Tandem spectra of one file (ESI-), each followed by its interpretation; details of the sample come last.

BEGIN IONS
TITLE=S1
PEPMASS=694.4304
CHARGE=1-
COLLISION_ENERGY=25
75.8888 7
79.9026 5
144.9123 5
171.1021 100 C9H15O3-
255.2327 40 C16H31O2-
301.2244 20
480.3142 10
486.0997 7
634.4108 61
648.6311 7
END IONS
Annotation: [M+HCOO]- of PC 25:1;O, C33H64NO9P. Retention time: 2.5 min.

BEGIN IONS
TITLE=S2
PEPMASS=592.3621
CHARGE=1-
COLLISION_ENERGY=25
224.0691 6 C7H15NO5P-
307.2642 100 C20H35O2-
532.3409 80 C27H51NO7P- (C2H4O2 lost)
END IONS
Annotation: Lipid: LPC 20:2 (C28H54NO7P, [M+HCOO]-). Retention time: 2.2 min.

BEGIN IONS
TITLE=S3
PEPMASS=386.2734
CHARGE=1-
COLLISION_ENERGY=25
148.0429 31 C5H10NO2S-
280.2641 3 C18H34NO-
294.2802 6 C19H36NO- (C2H4O2S lost)
338.2697 17 C20H36NO3- (CH4S lost)
342.2829 2 C20H40NOS- (CO2 lost)
386.2738 100 C21H40NO3S- precursor
END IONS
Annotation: [M-H]- of C21H41NO3S: Met-C16:0, CCCCCCCCCCCCCCCC(=O)NC(CCSC)C(=O)O, or an isomer much like it. Class: Carboxylic acids and derivatives. Retention time: 2.9 min.
Ranked candidates for C21H41NO3S [M-H]-: 0.94 Met-C16:0, CCCCCCCCCCCCCCCC(=O)NC(CCSC)C(=O)O | 0.06 other

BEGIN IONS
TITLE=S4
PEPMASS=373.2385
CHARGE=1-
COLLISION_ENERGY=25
82.9810 4
104.8741 5
143.0209 4
152.1288 4
229.1967 7 C17H25-
283.2426 33 C21H31- (C2H2O4 lost)
301.2195 14
327.2328 100 C22H31O2- (CH2O2 lost)
END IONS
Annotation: Composition C23H33O4-; not identified further. Class: Fatty Acyls. Retention time: 2.8 min.

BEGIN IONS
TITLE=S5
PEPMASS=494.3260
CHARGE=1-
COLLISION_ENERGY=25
224.0688 10 C7H15NO5P-
269.2483 100 C17H33O2-
494.3248 39 C24H49NO7P- precursor
END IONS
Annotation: Ion C24H49NO7P-, likely [M-H]- of C24H50NO7P; structure open. Class: Glycerophospholipids. Retention time: 2.3 min.

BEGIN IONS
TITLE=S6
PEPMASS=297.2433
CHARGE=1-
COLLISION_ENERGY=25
251.2378 9 C17H31O- (CH2O2 lost)
253.2521 1
279.2326 1 C18H31O2- (H2O lost)
297.2433 100 C18H33O3- precursor
END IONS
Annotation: Composition C18H33O3-; not identified further. Class: Fatty Acyls. Possibly formed in the source. Retention time: 3.0 min.

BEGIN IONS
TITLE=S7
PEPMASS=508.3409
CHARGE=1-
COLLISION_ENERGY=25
224.0690 9 C7H15NO5P-
283.2640 100 C18H35O2-
508.3406 41 C25H51NO7P- precursor
END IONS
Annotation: Ion C25H51NO7P-, likely [M-H]- of C25H52NO7P; structure open. Class: Glycerophospholipids. Retention time: 2.7 min.
Ranked candidates for C25H52NO7P [M-H]-: 0.47 CCCCCCCCCCCCCCCCCC(=O)OCC(O)COP(=O)(O)OCCN(C)C | 0.53 other

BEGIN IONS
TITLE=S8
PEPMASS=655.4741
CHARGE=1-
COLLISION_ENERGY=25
227.0348 5 C13H7O4-
229.1957 7 C17H25-
283.2426 47 C21H31-
327.2326 100 C22H31O2-
327.2774 4
END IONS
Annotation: Composition C44H63O4-; not identified further. Class: Fatty Acyls. Retention time: 2.8 min.

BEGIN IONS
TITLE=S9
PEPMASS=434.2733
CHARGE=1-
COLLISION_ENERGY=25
135.0803 2
148.0429 51 C5H10NO2S-
153.9572 3
167.0729 2
187.1990 2
227.7376 4
259.2455 3 C16H35S-
301.2304 3
342.2818 2
386.2713 15
434.2743 100 C25H40NO3S- precursor
END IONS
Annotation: Ion C25H40NO3S-, likely [M-H]- of C25H41NO3S; structure open. Class: Carboxylic acids and derivatives. Retention time: 2.3 min.

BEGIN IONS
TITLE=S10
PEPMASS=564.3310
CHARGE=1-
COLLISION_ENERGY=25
101.0234 28 C4H5O3-
196.0371 20 C5H11NO5P-
279.2329 100 C18H31O2-
279.9915 6
283.2640 65 C18H35O2-
298.0015 11
301.2176 7
403.1932 10
480.3094 54 C23H47NO7P- (C4H4O2 lost)
480.3818 5
504.3096 55 C25H47NO7P- (C2H4O2 lost)
518.2558 5
END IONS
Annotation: lysophosphatidylcholine; LPC 18:2; C26H50NO7P; [M+HCOO]-. Retention time: 3.0 min.

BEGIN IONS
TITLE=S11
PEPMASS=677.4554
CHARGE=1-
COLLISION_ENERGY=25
110.9526 18
154.0615 16
196.1988 14
283.2438 45 C21H31-
327.2322 98 C22H31O2-
467.1879 15
677.4561 100 C44H62NaO4- precursor
END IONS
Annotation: Composition C44H62NaO4-; not identified further. This ion alone may not settle the call. Retention time: 2.8 min.

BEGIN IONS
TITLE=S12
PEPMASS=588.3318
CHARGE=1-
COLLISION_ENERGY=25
112.9844 7
196.0369 15 C5H11NO5P-
248.9613 6
255.2326 9 C16H31O2-
303.1943 8
303.2326 100 C20H31O2-
304.9122 6
310.3205 5
452.2777 11 C21H43NO7P-
528.3113 45
544.2340 7
END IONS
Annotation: Fragments are those of a lysophosphatidylcholine. Mass fits LPC 20:4, C28H50NO7P, as [M+HCOO]-. Retention time: 3.3 min.

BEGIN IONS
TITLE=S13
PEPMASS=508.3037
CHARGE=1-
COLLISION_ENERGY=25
99.9248 8
152.9955 9 C3H6O5P-
168.0638 5
224.0324 9 C6H11NO6P-
281.2484 12 C18H33O2-
282.2523 10
283.2640 97 C18H35O2-
301.2224 10
505.7471 4
508.3064 100 C24H47NO8P- precursor
END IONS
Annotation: Composition C24H47NO8P-; not identified further. Class: Glycerophospholipids. Retention time: 2.3 min.

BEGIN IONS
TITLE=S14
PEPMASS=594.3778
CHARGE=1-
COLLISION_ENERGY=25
224.0693 10 C7H15NO5P-
309.2798 96 C20H37O2-
534.3565 100 C27H53NO7P- (C2H4O2 lost)
END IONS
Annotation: LPC 20:1, C28H56NO7P, [M+HCOO]-; lysophosphatidylcholine by its class-specific fragments. The chain is known only by its carbons and double bonds. Retention time: 2.9 min.

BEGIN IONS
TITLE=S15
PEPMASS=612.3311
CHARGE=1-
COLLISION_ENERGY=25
102.9549 5
146.8582 4
152.9956 4 C3H6O5P-
180.8927 4
224.0696 6 C7H15NO5P-
229.1945 4
283.2408 33
301.2180 10 C20H29O2-
327.2327 100 C22H31O2-
480.3062 11
552.3085 65 C29H47NO7P- (C2H4O2 lost)
END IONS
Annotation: LPC 22:6, C30H50NO7P, [M+HCOO]-; lysophosphatidylcholine by its class-specific fragments. The chain is known only by its carbons and double bonds. Retention time: 2.5 min.

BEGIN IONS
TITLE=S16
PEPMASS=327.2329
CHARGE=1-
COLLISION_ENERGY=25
177.1645 3 C13H21-
229.1953 13 C17H25- (C5H6O2 lost)
249.1855 3 C16H25O2- (C6H6 lost)
283.2067 3 C20H27O- (C2H4O lost)
283.2430 66 C21H31- (CO2 lost)
327.2329 100 C22H31O2- precursor
END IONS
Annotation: Composition C22H31O2-; not identified further. Class: Fatty Acyls. Retention time: 2.8 min.

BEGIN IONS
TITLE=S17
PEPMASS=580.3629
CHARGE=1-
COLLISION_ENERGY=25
224.0691 6 C7H15NO5P-
295.2640 100 C19H35O2-
520.3411 95 C26H51NO7P- (C2H4O2 lost)
END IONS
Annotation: Level 3: LPC 19:1 | C27H54NO7P | [M+HCOO]-. Retention time: 2.4 min.

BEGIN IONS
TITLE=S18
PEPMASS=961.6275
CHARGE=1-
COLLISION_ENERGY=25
196.0374 7 C5H11NO5P-
283.2640 76 C18H35O2-
480.3093 100 C23H47NO7P-
END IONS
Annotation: Composition C46H95N2O14P2-; not identified further. Class: Glycerophospholipids. Retention time: 2.9 min.

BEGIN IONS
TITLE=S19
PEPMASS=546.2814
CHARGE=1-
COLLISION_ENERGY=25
196.0374 10
281.2484 100 C18H33O2-
478.2938 94 C23H45NO7P- (CHNaO2 lost)
END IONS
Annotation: Composition C24H46NNaO9P-; not identified further. Class: Glycerophospholipids. This ion alone may not settle the call. Retention time: 2.3 min.

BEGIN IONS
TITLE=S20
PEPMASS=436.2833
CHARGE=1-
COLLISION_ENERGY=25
78.9578 4
99.9248 1
109.0677 1
140.0108 7 C2H7NO4P-
155.9513 2
196.0374 19 C5H11NO5P-
239.2376 6 C16H31O-
375.2301 4 C19H36O5P- (C2H7NO lost)
436.2830 100 C21H43NO6P- precursor
END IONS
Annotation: Composition C21H43NO6P-; not identified further. Class: Glycerophospholipids. Retention time: 2.3 min.

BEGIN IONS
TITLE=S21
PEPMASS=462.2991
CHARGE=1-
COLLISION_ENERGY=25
78.9579 4
140.0108 6 C2H7NO4P-
196.0374 19 C5H11NO5P-
265.2538 5 C18H33O-
401.2470 4 C21H38O5P- (C2H7NO lost)
462.2990 100 C23H45NO6P- precursor
END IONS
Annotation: Composition C23H45NO6P-; not identified further. Class: Glycerophospholipids. Retention time: 2.5 min.

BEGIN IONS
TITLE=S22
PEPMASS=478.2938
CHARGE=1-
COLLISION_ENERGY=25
196.0375 10 C5H11NO5P-
281.2484 100 C18H33O2-
478.2937 36 C23H45NO7P- precursor
END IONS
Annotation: Composition C23H45NO7P-; not identified further. Class: Glycerophospholipids. Possibly formed in the source. Retention time: 2.2 min.

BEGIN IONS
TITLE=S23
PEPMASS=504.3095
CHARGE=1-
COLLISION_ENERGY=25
196.0375 11 C5H11NO5P-
279.2328 40 C18H31O2-
307.2641 100 C20H35O2-
436.2835 22 C21H43NO6P- (C4H4O lost)
504.3099 43 C25H47NO7P- precursor
END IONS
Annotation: Fragments are those of a lysophosphatidylethanolamine. Mass fits LPE 20:2, C25H48NO7P, as [M-H]-. Retention time: 2.4 min.

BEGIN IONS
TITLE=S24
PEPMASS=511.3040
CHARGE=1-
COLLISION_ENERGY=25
152.9949 13 C3H6O5P-
227.0323 7 C6H12O7P-
283.2642 100 C18H35O2-
511.3040 100 C24H48O9P- precursor
END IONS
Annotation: Level 3: LPG 18:0 | C24H49O9P | [M-H]-. Retention time: 2.3 min.

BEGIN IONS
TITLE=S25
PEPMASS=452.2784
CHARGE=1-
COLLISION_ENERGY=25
196.0374 9 C5H11NO5P-
255.2327 100 C16H31O2-
452.2776 37 C21H43NO7P- precursor
END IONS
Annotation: Fragments are those of a lysophosphatidylethanolamine. Mass fits LPE 16:0, C21H44NO7P, as [M-H]-. Retention time: 3.3 min.

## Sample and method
Sample origin: Mus musculus
Instrument: Thermo Q Exactive Plus Orbitrap
Treatment: 24 h fasting then N-acetylcysteine
Time: 3 h NAC
Genotype: wild type
Material: liver
Method: negative mode, reversed phase C18
Sample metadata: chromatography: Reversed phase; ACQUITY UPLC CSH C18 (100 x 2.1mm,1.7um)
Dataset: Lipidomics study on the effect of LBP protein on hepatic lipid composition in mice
